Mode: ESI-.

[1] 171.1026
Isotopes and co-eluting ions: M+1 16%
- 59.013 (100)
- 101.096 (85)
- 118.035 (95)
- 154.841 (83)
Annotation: Composition C9H15O3-; not identified further. tR 12.4 min. Collision energy 35.
Fragment ions: 59.013 = C2H3O2-; 101.096 = C6H13O-

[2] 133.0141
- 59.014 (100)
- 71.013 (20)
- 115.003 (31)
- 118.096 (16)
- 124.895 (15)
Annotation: Composition C4H5O5-; not identified further. tR 12.4 min. Collision energy 35.
Fragment ions: 59.014 = C2H3O2-; 71.013 = C3H3O2-; 115.003 = C4H3O4-

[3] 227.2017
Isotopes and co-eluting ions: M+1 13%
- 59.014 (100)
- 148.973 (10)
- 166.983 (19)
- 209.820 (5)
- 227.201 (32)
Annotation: Composition C14H27O2-; not identified further. Likely class: Fatty Acyls. tR 12.4 min. Collision energy 35.
Fragment ions: 59.014 = C2H3O2-; 227.201 = C14H27O2- (precursor)

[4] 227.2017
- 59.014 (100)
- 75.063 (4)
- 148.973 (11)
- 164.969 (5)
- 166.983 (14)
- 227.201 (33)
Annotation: Composition C14H27O2-; not identified further. Likely class: Fatty Acyls. tR 12.5 min. Collision energy 35.
Fragment ions: 59.014 = C2H3O2-; 227.201 = C14H27O2- (precursor)

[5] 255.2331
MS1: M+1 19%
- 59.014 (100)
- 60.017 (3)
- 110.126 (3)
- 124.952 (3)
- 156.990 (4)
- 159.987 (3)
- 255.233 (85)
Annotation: Likely formula C16H32O2 ([M-H]-, ion C16H31O2-). Likely class: Fatty Acyls. tR 12.5 min. Collision energy 35.
Fragment ions: 59.014 = C2H3O2-; 255.233 = C16H31O2- (precursor)
Structure candidates for C16H32O2 [M-H]-, most likely first: Palmitic acid, CCCCCCCCCCCCCCCC(=O)O 0.30; Tetradecyl acetate, CCCCCCCCCCCCCCOC(C)=O 0.07; none of these 0.63

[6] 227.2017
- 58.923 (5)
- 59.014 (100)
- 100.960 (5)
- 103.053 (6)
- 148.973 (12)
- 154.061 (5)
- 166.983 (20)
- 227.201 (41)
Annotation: Composition C14H27O2-; not identified further. Likely class: Fatty Acyls. tR 12.6 min. Collision energy 35.
Fragment ions: 59.014 = C2H3O2-; 227.201 = C14H27O2- (precursor)

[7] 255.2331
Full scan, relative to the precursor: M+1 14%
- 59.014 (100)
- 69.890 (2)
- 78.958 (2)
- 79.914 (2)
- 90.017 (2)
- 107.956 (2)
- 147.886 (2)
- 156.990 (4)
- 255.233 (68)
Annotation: Likely formula C16H32O2 ([M-H]-, ion C16H31O2-). tR 12.6 min. Collision energy 35.
Fragment ions: 59.014 = C2H3O2-; 255.233 = C16H31O2- (precursor)
Structure candidates for C16H32O2 [M-H]-, most likely first: Palmitic acid, CCCCCCCCCCCCCCCC(=O)O 0.45; Tetradecyl acetate, CCCCCCCCCCCCCCOC(C)=O 0.05; 3,13-dimethyltetradecanoic acid, CC(C)CCCCCCCCCC(C)CC(=O)O 0.04; none of these 0.46

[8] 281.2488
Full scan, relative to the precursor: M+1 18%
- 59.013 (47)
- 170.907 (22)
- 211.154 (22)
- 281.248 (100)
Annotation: Composition C18H33O2-; not identified further. tR 12.6 min. Collision energy 35.
Fragment ions: 59.013 = C2H3O2-; 281.248 = C18H33O2- (precursor)
Structure candidates for C18H34O2 [M-H]-, most likely first: 11E-Hexadecenyl acetate, CCCCC=CCCCCCCCCCCOC(C)=O 0.06; 7-Hexadecenyl acetate, CCCCCCCCC=CCCCCCCOC(C)=O 0.05; none of these 0.89

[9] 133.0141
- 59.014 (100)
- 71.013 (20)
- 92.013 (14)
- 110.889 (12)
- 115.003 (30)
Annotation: Composition C4H5O5-; not identified further. tR 12.7 min. Collision energy 35.
Fragment ions: 59.014 = C2H3O2-; 71.013 = C3H3O2-; 115.003 = C4H3O4-

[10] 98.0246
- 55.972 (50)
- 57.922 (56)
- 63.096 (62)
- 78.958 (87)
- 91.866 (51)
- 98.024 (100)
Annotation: Not annotated. tR 12.7 min. Collision energy 35.

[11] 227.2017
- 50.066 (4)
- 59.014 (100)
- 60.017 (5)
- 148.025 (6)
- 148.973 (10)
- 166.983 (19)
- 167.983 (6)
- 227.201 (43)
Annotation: Composition C14H27O2-; not identified further. Likely class: Fatty Acyls. tR 12.8 min. Collision energy 35.
Fragment ions: 59.014 = C2H3O2-; 227.201 = C14H27O2- (precursor)

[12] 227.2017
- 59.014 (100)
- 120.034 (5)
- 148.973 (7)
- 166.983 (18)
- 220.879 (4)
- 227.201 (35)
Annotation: Composition C14H27O2-; not identified further. Likely class: Fatty Acyls. tR 12.9 min. Collision energy 35.
Fragment ions: 59.014 = C2H3O2-; 227.201 = C14H27O2- (precursor)

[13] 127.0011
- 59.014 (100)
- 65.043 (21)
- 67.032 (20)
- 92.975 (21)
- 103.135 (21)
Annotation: Composition C3H4NaO4-; not identified further. Another ion of the same compound would help confirm this. tR 12.9 min. Collision energy 35.
Fragment ions: 59.014 = C2H3O2-

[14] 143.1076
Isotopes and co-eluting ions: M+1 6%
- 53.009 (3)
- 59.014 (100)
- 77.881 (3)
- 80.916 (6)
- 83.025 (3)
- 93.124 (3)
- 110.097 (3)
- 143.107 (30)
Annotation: Likely formula C8H16O2 ([M-H]-, ion C8H15O2-). tR 12.9 min. Collision energy 35.
Fragment ions: 59.014 = C2H3O2-; 143.107 = C8H15O2- (precursor)
Structure candidates for C8H16O2 [M-H]-, most likely first: Hexyl acetate, CCCCCCOC(C)=O 0.25; none of these 0.75

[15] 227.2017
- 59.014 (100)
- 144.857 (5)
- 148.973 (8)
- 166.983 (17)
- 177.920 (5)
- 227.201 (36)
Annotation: Composition C14H27O2-; not identified further. Likely class: Fatty Acyls. tR 12.9 min. Collision energy 35.
Fragment ions: 59.014 = C2H3O2-; 227.201 = C14H27O2- (precursor)

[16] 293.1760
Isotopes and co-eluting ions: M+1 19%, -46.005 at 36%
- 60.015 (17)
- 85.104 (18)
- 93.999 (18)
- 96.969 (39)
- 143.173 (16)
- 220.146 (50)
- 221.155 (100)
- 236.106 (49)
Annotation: Composition C17H25O4-; not identified further. tR 13.0 min. Collision energy 35.
Fragment ions: 220.146 = C14H20O2-•; 221.155 = C14H21O2-; 236.106 = C13H16O4-•

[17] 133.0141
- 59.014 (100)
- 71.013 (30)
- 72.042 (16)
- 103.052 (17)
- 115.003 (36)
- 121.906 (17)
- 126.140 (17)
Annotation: Composition C4H5O5-; not identified further. tR 13.0 min. Collision energy 35.
Fragment ions: 59.014 = C2H3O2-; 71.013 = C3H3O2-; 115.003 = C4H3O4-

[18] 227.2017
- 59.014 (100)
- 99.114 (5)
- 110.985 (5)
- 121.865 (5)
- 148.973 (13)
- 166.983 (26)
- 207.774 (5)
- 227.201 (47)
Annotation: Composition C14H27O2-; not identified further. Likely class: Fatty Acyls. tR 13.0 min. Collision energy 35.
Fragment ions: 59.014 = C2H3O2-; 227.201 = C14H27O2- (precursor)

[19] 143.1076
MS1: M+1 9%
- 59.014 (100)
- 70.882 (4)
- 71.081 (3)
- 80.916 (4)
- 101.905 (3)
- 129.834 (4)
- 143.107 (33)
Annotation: Likely formula C8H16O2 ([M-H]-, ion C8H15O2-). tR 13.1 min. Collision energy 35.
Fragment ions: 59.014 = C2H3O2-; 143.107 = C8H15O2- (precursor)
Structure candidates for C8H16O2 [M-H]-, most likely first: Hexyl acetate, CCCCCCOC(C)=O 0.25; none of these 0.75

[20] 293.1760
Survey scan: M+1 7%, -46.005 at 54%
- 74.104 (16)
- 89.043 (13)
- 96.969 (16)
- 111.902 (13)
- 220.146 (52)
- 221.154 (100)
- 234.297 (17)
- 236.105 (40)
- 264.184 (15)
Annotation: Composition C17H25O4-; not identified further. tR 13.1 min. Collision energy 35.
Fragment ions: 220.146 = C14H20O2-•; 221.154 = C14H21O2-; 236.105 = C13H16O4-•

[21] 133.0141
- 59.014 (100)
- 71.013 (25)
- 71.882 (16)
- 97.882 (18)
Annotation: Composition C4H5O5-; not identified further. tR 13.1 min. Collision energy 35.
Fragment ions: 59.014 = C2H3O2-; 71.013 = C3H3O2-

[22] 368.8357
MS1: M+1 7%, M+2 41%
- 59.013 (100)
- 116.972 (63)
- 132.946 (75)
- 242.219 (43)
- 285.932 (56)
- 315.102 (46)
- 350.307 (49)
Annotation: Unknown. tR 13.1 min. Collision energy 35.

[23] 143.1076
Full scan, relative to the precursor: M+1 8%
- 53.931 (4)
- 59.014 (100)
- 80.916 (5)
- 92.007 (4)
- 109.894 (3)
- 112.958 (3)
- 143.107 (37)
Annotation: Likely formula C8H16O2 ([M-H]-, ion C8H15O2-). tR 13.2 min. Collision energy 35.
Fragment ions: 59.014 = C2H3O2-; 143.107 = C8H15O2- (precursor)
Structure candidates for C8H16O2 [M-H]-, most likely first: Hexyl acetate, CCCCCCOC(C)=O 0.25; none of these 0.75

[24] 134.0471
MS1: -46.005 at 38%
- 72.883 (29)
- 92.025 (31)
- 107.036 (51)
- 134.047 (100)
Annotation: Composition C5H4N5-; not identified further. tR 13.2 min. Collision energy 35.
Fragment ions: 92.025 = C4H2N3-; 107.036 = C4H3N4-; 134.047 = C5H4N5- (precursor)

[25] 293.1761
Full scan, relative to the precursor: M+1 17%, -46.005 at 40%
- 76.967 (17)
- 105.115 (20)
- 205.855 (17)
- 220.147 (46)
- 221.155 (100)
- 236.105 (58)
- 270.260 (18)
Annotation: Composition C17H25O4-; not identified further. tR 13.2 min. Collision energy 35.
Fragment ions: 220.147 = C14H20O2-•; 221.155 = C14H21O2-; 236.105 = C13H16O4-•

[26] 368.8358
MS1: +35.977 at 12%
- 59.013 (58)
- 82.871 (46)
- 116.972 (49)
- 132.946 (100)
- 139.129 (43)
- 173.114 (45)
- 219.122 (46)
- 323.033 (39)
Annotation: Not annotated. tR 13.2 min. Collision energy 35.

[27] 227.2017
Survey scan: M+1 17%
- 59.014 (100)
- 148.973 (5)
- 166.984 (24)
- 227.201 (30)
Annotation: Composition C14H27O2-; not identified further. Likely class: Fatty Acyls. tR 13.3 min. Collision energy 35.
Fragment ions: 59.014 = C2H3O2-; 227.201 = C14H27O2- (precursor)

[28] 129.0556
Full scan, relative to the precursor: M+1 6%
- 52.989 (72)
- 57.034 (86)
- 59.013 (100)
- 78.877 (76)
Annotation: Composition C6H9O3-; not identified further. tR 13.3 min. Collision energy 35.
Fragment ions: 57.034 = C3H5O-; 59.013 = C2H3O2-

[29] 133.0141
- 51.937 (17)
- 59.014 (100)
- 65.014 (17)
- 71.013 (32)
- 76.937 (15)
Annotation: Composition C4H5O5-; not identified further. tR 13.3 min. Collision energy 35.
Fragment ions: 59.014 = C2H3O2-; 71.013 = C3H3O2-

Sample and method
Organism or sample type: Vibrio cholerae
Acquired on: Thermo Fusion Orbitrap
Strain: N16961 background
Method: hilic neg
Material: bacterial cells
Sample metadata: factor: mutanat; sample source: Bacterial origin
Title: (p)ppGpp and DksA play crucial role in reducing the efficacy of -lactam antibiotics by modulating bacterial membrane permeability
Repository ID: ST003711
